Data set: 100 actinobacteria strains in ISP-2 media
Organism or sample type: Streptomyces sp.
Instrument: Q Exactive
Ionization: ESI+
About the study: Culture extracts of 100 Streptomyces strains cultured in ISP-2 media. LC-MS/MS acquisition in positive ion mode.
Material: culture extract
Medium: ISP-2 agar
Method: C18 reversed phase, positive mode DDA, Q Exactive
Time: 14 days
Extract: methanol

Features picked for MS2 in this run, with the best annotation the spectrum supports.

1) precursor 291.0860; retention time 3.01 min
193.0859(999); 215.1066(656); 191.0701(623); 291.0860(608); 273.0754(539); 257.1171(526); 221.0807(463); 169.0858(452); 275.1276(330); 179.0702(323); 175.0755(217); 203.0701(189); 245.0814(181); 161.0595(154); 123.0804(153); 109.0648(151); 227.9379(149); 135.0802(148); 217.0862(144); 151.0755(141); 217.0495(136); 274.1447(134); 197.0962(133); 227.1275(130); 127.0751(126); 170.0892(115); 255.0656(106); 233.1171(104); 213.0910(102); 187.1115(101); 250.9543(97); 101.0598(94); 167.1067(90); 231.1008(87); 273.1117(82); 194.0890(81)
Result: Ion formula C15H15O6+; adduct and structure open. (p = 1.00).
Annotated peaks: 101.0598 = C5H9O2+; 109.0648 = C7H9O+; 123.0804 = C8H11O+; 127.0751 = C7H11O2+; 135.0802 = C9H11O+; 151.0755 = C9H11O2+; 161.0595 = C10H9O2+; 175.0755 = C11H11O2+; 179.0702 = C10H11O3+; 191.0701 = C11H11O3+; 193.0859 = C11H13O3+; 203.0701 = C12H11O3+; 213.0910 = C14H13O2+; 217.0495 = C12H9O4+; 217.0862 = C13H13O3+; 221.0807 = C12H13O4+; 245.0814 = C14H13O4+; 255.0656 = C15H11O4+; 273.0754 = C15H13O5+; 291.0860 = C15H15O6+ precursor

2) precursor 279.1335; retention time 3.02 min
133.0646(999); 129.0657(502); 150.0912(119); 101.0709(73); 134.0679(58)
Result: Ion C14H19N2O4+, likely [M+H]+ of C14H18N2O4; structure open. Class: Carboxylic acids and derivatives. (p = 0.99).
Chance of each structure for C14H18N2O4 [M+H]+: 5-amino-2-[(3,5-dimethylbenzoyl)amino]-5-oxopentanoic acid, Cc1cc(C)cc(C(=O)NC(CCC(N)=O)C(=O)O)c1 (in silico): 6%; 5-amino-2-[(4-ethylbenzoyl)amino]-5-oxopentanoic acid, CCc1ccc(C(=O)NC(CCC(N)=O)C(=O)O)cc1 (in silico): 5%; none of these: 89%
Annotated peaks: 101.0709 = C4H9N2O+; 129.0657 = C5H9N2O2+; 133.0646 = C9H9O+; 150.0912 = C9H12NO+

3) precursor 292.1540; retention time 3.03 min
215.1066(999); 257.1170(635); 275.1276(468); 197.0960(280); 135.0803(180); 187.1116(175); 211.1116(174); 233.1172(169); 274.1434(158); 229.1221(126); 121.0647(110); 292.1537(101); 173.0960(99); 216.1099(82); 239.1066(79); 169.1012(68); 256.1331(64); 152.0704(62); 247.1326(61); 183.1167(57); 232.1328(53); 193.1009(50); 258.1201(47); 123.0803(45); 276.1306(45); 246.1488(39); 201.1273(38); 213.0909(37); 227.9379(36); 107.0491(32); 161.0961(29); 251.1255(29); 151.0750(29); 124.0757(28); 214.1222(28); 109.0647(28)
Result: Ion formula C16H22NO4+; adduct and structure open. (p = 1.00).
Annotated peaks: 121.0647 = C8H9O+; 123.0803 = C8H11O+; 135.0803 = C9H11O+; 152.0704 = C8H10NO2+; 169.1012 = C13H13+; 173.0960 = C12H13O+; 183.1167 = C14H15+; 187.1116 = C13H15O+; 193.1009 = C15H13+; 197.0960 = C14H13O+; 211.1116 = C15H15O+; 215.1066 = C14H15O2+; 229.1221 = C15H17O2+; 232.1328 = C14H18NO2+; 233.1172 = C14H17O3+; 239.1066 = C16H15O2+; 247.1326 = C15H19O3+; 256.1331 = C16H18NO2+; 257.1170 = C16H17O3+; 274.1434 = C16H20NO3+; 275.1276 = C16H19O4+; 292.1537 = C16H22NO4+ precursor

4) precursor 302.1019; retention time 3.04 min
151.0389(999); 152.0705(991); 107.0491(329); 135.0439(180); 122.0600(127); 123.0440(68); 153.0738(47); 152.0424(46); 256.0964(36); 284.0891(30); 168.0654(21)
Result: Ion C16H16NO5+, likely [M+H]+ of C16H15NO5; structure open. Class: Carboxylic acids and derivatives. (p = 0.99).
Chance of each structure for C16H15NO5 [M+H]+: O=C(Cc1ccc(O)cc1)NC(C(=O)O)c1ccc(O)cc1 (in silico): 19%; none of these: 81%
Annotated peaks: 107.0491 = C7H7O+; 122.0600 = C7H8NO+; 123.0440 = C7H7O2+; 135.0439 = C8H7O2+; 151.0389 = C8H7O3+; 152.0705 = C8H10NO2+

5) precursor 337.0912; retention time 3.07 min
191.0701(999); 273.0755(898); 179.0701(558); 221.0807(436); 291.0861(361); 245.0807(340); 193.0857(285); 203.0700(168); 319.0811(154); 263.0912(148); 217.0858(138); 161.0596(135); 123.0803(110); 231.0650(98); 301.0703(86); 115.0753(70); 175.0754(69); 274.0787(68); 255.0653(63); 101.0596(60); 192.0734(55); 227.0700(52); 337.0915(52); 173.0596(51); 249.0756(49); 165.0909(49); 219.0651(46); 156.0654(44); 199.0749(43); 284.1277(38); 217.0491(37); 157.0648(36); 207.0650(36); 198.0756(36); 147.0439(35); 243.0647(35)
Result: Ion formula C16H17O8+; adduct and structure open. (p = 0.99).
Annotated peaks: 101.0596 = C5H9O2+; 115.0753 = C6H11O2+; 123.0803 = C8H11O+; 161.0596 = C10H9O2+; 165.0909 = C10H13O2+; 173.0596 = C11H9O2+; 175.0754 = C11H11O2+; 179.0701 = C10H11O3+; 191.0701 = C11H11O3+; 193.0857 = C11H13O3+; 199.0749 = C13H11O2+; 203.0700 = C12H11O3+; 217.0858 = C13H13O3+; 219.0651 = C12H11O4+; 221.0807 = C12H13O4+; 227.0700 = C14H11O3+; 231.0650 = C13H11O4+; 245.0807 = C14H13O4+; 249.0756 = C13H13O5+; 255.0653 = C15H11O4+; 263.0912 = C14H15O5+; 273.0755 = C15H13O5+; 291.0861 = C15H15O6+; 301.0703 = C16H13O6+; 319.0811 = C16H15O7+; 337.0915 = C16H17O8+ precursor

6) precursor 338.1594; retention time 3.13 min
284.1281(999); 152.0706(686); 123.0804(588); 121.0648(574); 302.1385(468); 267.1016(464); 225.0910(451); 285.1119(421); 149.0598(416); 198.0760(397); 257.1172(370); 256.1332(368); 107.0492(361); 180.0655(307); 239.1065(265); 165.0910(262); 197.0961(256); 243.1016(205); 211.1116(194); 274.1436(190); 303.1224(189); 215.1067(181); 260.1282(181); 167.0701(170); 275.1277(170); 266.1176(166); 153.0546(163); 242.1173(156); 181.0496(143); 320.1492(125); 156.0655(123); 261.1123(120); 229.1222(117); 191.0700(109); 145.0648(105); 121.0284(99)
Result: Ion formula C17H24NO6+; adduct and structure open. (p = 1.00).
Annotated peaks: 107.0492 = C7H7O+; 121.0284 = C7H5O2+; 121.0648 = C8H9O+; 123.0804 = C8H11O+; 145.0648 = C10H9O+; 149.0598 = C9H9O2+; 152.0706 = C8H10NO2+; 153.0546 = C8H9O3+; 156.0655 = C7H10NO3+; 165.0910 = C10H13O2+; 167.0701 = C9H11O3+; 180.0655 = C9H10NO3+; 181.0496 = C9H9O4+; 191.0700 = C11H11O3+; 197.0961 = C14H13O+; 198.0760 = C9H12NO4+; 211.1116 = C15H15O+; 215.1067 = C14H15O2+; 225.0910 = C15H13O2+; 229.1222 = C15H17O2+; 239.1065 = C16H15O2+; 242.1173 = C15H16NO2+; 243.1016 = C15H15O3+; 256.1332 = C16H18NO2+; 257.1172 = C16H17O3+; 260.1282 = C15H18NO3+; 261.1123 = C15H17O4+; 266.1176 = C17H16NO2+; 267.1016 = C17H15O3+; 274.1436 = C16H20NO3+; 275.1277 = C16H19O4+; 284.1281 = C17H18NO3+; 285.1119 = C17H17O4+; 302.1385 = C17H20NO4+; 303.1224 = C17H19O5+; 320.1492 = C17H22NO5+

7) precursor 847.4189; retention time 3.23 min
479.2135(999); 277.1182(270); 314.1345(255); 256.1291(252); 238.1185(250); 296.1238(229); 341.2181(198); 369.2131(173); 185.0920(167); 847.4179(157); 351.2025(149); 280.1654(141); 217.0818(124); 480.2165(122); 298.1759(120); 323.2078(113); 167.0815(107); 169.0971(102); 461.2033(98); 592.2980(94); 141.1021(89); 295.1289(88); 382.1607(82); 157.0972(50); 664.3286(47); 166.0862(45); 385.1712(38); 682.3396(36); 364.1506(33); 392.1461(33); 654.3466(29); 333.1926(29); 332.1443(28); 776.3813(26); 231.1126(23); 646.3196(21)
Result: Not annotated.

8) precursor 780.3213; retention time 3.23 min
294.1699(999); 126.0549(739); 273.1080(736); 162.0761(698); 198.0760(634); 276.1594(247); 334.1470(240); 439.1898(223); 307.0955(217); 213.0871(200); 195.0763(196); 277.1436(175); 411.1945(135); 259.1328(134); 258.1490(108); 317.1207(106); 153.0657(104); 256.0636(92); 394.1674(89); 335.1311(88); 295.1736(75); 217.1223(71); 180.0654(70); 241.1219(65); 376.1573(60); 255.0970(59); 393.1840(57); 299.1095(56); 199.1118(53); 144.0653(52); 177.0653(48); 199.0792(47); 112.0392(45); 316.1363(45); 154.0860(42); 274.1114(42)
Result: Unassigned.

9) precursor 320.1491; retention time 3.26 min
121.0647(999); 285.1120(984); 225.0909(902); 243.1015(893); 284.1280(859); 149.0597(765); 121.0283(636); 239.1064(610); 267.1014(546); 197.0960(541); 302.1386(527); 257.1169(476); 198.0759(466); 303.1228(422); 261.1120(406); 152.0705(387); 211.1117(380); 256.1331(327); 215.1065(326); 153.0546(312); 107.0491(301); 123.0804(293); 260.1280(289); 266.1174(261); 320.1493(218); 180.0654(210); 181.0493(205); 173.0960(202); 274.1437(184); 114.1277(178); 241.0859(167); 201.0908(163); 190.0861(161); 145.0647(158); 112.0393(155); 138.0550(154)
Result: Ion formula C17H22NO5+; adduct and structure open. (p = 1.00).
Annotated peaks: 107.0491 = C7H7O+; 112.0393 = C5H6NO2+; 114.1277 = C7H16N+; 121.0283 = C7H5O2+; 121.0647 = C8H9O+; 123.0804 = C8H11O+; 138.0550 = C7H8NO2+; 145.0647 = C10H9O+; 149.0597 = C9H9O2+; 152.0705 = C8H10NO2+; 153.0546 = C8H9O3+; 173.0960 = C12H13O+; 180.0654 = C9H10NO3+; 181.0493 = C9H9O4+; 190.0861 = C11H12NO2+; 197.0960 = C14H13O+; 198.0759 = C9H12NO4+; 201.0908 = C13H13O2+; 211.1117 = C15H15O+; 215.1065 = C14H15O2+; 225.0909 = C15H13O2+; 239.1064 = C16H15O2+; 241.0859 = C15H13O3+; 243.1015 = C15H15O3+; 256.1331 = C16H18NO2+; 257.1169 = C16H17O3+; 260.1280 = C15H18NO3+; 261.1120 = C15H17O4+; 266.1174 = C17H16NO2+; 267.1014 = C17H15O3+; 274.1437 = C16H20NO3+; 284.1280 = C17H18NO3+; 285.1120 = C17H17O4+; 302.1386 = C17H20NO4+; 303.1228 = C17H19O5+; 320.1493 = C17H22NO5+ precursor

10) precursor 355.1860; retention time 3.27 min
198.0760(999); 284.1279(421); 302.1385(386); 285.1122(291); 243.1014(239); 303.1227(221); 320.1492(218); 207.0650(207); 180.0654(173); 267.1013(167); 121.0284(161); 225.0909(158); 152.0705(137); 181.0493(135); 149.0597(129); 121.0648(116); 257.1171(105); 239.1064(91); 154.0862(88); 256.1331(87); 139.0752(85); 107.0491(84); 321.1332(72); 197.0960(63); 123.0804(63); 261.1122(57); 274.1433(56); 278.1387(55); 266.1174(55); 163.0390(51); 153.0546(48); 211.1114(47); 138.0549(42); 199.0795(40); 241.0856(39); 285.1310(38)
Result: Ion C17H27N2O6+, likely [M+NH4]+ of C17H23NO6; structure open. (p = 0.96).
Annotated peaks: 107.0491 = C7H7O+; 121.0284 = C7H5O2+; 121.0648 = C8H9O+; 123.0804 = C8H11O+; 138.0549 = C7H8NO2+; 139.0752 = C8H11O2+; 149.0597 = C9H9O2+; 152.0705 = C8H10NO2+; 153.0546 = C8H9O3+; 154.0862 = C8H12NO2+; 163.0390 = C9H7O3+; 180.0654 = C9H10NO3+; 181.0493 = C9H9O4+; 197.0960 = C14H13O+; 198.0760 = C9H12NO4+; 207.0650 = C11H11O4+; 211.1114 = C15H15O+; 225.0909 = C15H13O2+; 239.1064 = C16H15O2+; 243.1014 = C15H15O3+; 256.1331 = C16H18NO2+; 257.1171 = C16H17O3+; 261.1122 = C15H17O4+; 266.1174 = C17H16NO2+; 274.1433 = C16H20NO3+; 278.1387 = C15H20NO4+; 284.1279 = C17H18NO3+; 302.1385 = C17H20NO4+; 320.1492 = C17H22NO5+

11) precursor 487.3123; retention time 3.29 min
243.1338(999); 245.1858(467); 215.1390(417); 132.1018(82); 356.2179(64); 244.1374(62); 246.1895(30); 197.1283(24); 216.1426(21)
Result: Ion C23H43N4O7+, likely [M+H]+ of C23H42N4O7; structure open. (p = 0.99).
Annotated peaks: 132.1018 = C6H14NO2+; 215.1390 = C10H19N2O3+; 243.1338 = C11H19N2O4+; 245.1858 = C12H25N2O3+; 356.2179 = C17H30N3O5+

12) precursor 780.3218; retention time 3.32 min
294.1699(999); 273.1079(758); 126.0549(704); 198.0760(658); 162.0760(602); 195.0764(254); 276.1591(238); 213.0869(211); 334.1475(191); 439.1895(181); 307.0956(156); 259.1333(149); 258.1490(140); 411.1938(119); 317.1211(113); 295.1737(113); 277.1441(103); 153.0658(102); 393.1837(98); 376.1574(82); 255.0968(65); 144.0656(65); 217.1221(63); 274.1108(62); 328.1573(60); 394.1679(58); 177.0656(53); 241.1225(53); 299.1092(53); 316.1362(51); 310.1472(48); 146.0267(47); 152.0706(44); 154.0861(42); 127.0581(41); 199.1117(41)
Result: Unknown.

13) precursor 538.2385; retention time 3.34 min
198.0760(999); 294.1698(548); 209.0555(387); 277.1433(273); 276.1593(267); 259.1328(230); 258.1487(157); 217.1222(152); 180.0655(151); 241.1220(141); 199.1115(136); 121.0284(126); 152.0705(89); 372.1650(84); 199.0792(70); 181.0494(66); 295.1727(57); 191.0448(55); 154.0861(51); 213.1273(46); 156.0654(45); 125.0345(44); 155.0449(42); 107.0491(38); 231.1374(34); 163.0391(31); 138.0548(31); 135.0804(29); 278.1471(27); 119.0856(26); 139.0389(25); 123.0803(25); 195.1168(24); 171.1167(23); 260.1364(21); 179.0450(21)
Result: Not annotated.

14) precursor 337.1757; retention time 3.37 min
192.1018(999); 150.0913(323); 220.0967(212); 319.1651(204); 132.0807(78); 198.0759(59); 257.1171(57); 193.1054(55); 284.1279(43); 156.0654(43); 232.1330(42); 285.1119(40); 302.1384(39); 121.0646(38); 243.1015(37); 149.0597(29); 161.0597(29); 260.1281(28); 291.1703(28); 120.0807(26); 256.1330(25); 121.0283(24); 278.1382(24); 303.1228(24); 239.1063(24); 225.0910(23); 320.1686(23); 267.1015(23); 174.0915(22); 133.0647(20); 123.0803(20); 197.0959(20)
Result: Ion C17H25N2O5+, likely [M+H]+ of C17H24N2O5; structure open. (p = 0.99).
Annotated peaks: 132.0807 = C9H10N+; 150.0913 = C9H12NO+; 156.0654 = C7H10NO3+; 192.1018 = C11H14NO2+; 198.0759 = C9H12NO4+; 220.0967 = C12H14NO3+; 232.1330 = C14H18NO2+; 257.1171 = C16H17O3+; 284.1279 = C17H18NO3+; 319.1651 = C17H23N2O4+

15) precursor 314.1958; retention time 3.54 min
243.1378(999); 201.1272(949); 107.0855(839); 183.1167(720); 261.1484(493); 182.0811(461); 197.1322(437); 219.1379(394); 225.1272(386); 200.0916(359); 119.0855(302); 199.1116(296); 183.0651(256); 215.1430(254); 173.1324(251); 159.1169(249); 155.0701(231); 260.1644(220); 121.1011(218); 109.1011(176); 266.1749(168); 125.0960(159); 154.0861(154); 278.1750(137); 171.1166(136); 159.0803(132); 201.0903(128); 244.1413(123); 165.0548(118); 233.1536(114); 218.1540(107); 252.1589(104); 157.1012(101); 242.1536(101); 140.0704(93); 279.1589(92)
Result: Ion formula C16H28NO5+; adduct and structure open. (p = 0.95).
Annotated peaks: 107.0855 = C8H11+; 109.1011 = C8H13+; 119.0855 = C9H11+; 121.1011 = C9H13+; 125.0960 = C8H13O+; 140.0704 = C7H10NO2+; 154.0861 = C8H12NO2+; 155.0701 = C8H11O3+; 157.1012 = C12H13+; 159.0803 = C11H11O+; 159.1169 = C12H15+; 165.0548 = C9H9O3+; 171.1166 = C13H15+; 173.1324 = C13H17+; 182.0811 = C9H12NO3+; 183.0651 = C9H11O4+; 183.1167 = C14H15+; 197.1322 = C15H17+; 199.1116 = C14H15O+; 200.0916 = C9H14NO4+; 201.0903 = C13H13O2+; 201.1272 = C14H17O+; 215.1430 = C15H19O+; 218.1540 = C14H20NO+; 219.1379 = C14H19O2+; 225.1272 = C16H17O+; 233.1536 = C15H21O2+; 242.1536 = C16H20NO+; 243.1378 = C16H19O2+; 252.1589 = C14H22NO3+; 260.1644 = C16H22NO2+; 261.1484 = C16H21O3+; 266.1749 = C15H24NO3+; 278.1750 = C16H24NO3+; 279.1589 = C16H23O4+

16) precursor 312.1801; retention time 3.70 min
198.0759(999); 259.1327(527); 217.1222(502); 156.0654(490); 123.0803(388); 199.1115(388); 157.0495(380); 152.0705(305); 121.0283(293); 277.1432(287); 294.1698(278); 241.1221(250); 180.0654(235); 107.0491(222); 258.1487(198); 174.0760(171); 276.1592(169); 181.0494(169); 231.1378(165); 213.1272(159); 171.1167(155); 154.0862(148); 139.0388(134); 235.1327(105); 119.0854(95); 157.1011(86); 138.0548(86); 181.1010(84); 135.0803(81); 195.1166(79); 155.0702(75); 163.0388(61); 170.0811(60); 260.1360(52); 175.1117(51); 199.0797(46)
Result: Ion formula C16H26NO5+; adduct and structure open. (p = 1.00).
Annotated peaks: 107.0491 = C7H7O+; 119.0854 = C9H11+; 121.0283 = C7H5O2+; 123.0803 = C8H11O+; 135.0803 = C9H11O+; 138.0548 = C7H8NO2+; 139.0388 = C7H7O3+; 152.0705 = C8H10NO2+; 154.0862 = C8H12NO2+; 155.0702 = C8H11O3+; 156.0654 = C7H10NO3+; 157.0495 = C7H9O4+; 157.1011 = C12H13+; 163.0388 = C9H7O3+; 170.0811 = C8H12NO3+; 171.1167 = C13H15+; 174.0760 = C7H12NO4+; 175.1117 = C12H15O+; 180.0654 = C9H10NO3+; 181.0494 = C9H9O4+; 181.1010 = C14H13+; 195.1166 = C15H15+; 198.0759 = C9H12NO4+; 199.1115 = C14H15O+; 213.1272 = C15H17O+; 217.1222 = C14H17O2+; 231.1378 = C15H19O2+; 235.1327 = C14H19O3+; 241.1221 = C16H17O2+; 258.1487 = C16H20NO2+; 259.1327 = C16H19O3+; 276.1592 = C16H22NO3+; 277.1432 = C16H21O4+; 294.1698 = C16H24NO4+

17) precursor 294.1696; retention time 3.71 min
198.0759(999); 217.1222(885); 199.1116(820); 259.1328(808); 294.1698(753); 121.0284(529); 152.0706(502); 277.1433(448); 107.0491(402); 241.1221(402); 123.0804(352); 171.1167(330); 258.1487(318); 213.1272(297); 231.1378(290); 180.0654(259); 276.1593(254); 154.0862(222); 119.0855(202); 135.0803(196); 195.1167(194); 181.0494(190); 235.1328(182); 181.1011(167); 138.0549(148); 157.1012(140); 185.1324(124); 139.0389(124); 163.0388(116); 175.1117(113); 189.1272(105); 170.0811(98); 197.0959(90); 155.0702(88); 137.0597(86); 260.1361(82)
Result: Ion formula C16H24NO4+; adduct and structure open. (p = 1.00) Possibly an in-source product of 16.
Annotated peaks: 107.0491 = C7H7O+; 119.0855 = C9H11+; 121.0284 = C7H5O2+; 123.0804 = C8H11O+; 135.0803 = C9H11O+; 137.0597 = C8H9O2+; 138.0549 = C7H8NO2+; 139.0389 = C7H7O3+; 152.0706 = C8H10NO2+; 154.0862 = C8H12NO2+; 155.0702 = C8H11O3+; 157.1012 = C12H13+; 163.0388 = C9H7O3+; 170.0811 = C8H12NO3+; 171.1167 = C13H15+; 175.1117 = C12H15O+; 180.0654 = C9H10NO3+; 181.0494 = C9H9O4+; 181.1011 = C14H13+; 185.1324 = C14H17+; 189.1272 = C13H17O+; 195.1167 = C15H15+; 197.0959 = C14H13O+; 198.0759 = C9H12NO4+; 199.1116 = C14H15O+; 213.1272 = C15H17O+; 217.1222 = C14H17O2+; 231.1378 = C15H19O2+; 235.1328 = C14H19O3+; 241.1221 = C16H17O2+; 258.1487 = C16H20NO2+; 259.1328 = C16H19O3+; 276.1593 = C16H22NO3+; 277.1433 = C16H21O4+; 294.1698 = C16H24NO4+ precursor

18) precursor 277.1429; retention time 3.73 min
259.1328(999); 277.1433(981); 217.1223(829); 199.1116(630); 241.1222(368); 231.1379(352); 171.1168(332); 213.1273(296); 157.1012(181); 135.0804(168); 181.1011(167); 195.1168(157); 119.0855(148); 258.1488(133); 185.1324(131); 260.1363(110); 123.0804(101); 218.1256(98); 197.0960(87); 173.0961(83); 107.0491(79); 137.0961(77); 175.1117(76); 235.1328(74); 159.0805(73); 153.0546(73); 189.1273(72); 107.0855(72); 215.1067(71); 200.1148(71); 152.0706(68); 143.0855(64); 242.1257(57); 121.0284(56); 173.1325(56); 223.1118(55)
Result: Ion formula C16H21O4+; adduct and structure open. (p = 1.00) May be an in-source fragment of 16.
Annotated peaks: 107.0491 = C7H7O+; 107.0855 = C8H11+; 119.0855 = C9H11+; 121.0284 = C7H5O2+; 123.0804 = C8H11O+; 135.0804 = C9H11O+; 137.0961 = C9H13O+; 143.0855 = C11H11+; 153.0546 = C8H9O3+; 157.1012 = C12H13+; 159.0805 = C11H11O+; 171.1168 = C13H15+; 173.0961 = C12H13O+; 173.1325 = C13H17+; 175.1117 = C12H15O+; 181.1011 = C14H13+; 185.1324 = C14H17+; 189.1273 = C13H17O+; 195.1168 = C15H15+; 197.0960 = C14H13O+; 199.1116 = C14H15O+; 213.1273 = C15H17O+; 215.1067 = C14H15O2+; 217.1223 = C14H17O2+; 223.1118 = C16H15O+; 231.1379 = C15H19O2+; 235.1328 = C14H19O3+; 241.1222 = C16H17O2+; 259.1328 = C16H19O3+; 277.1433 = C16H21O4+ precursor
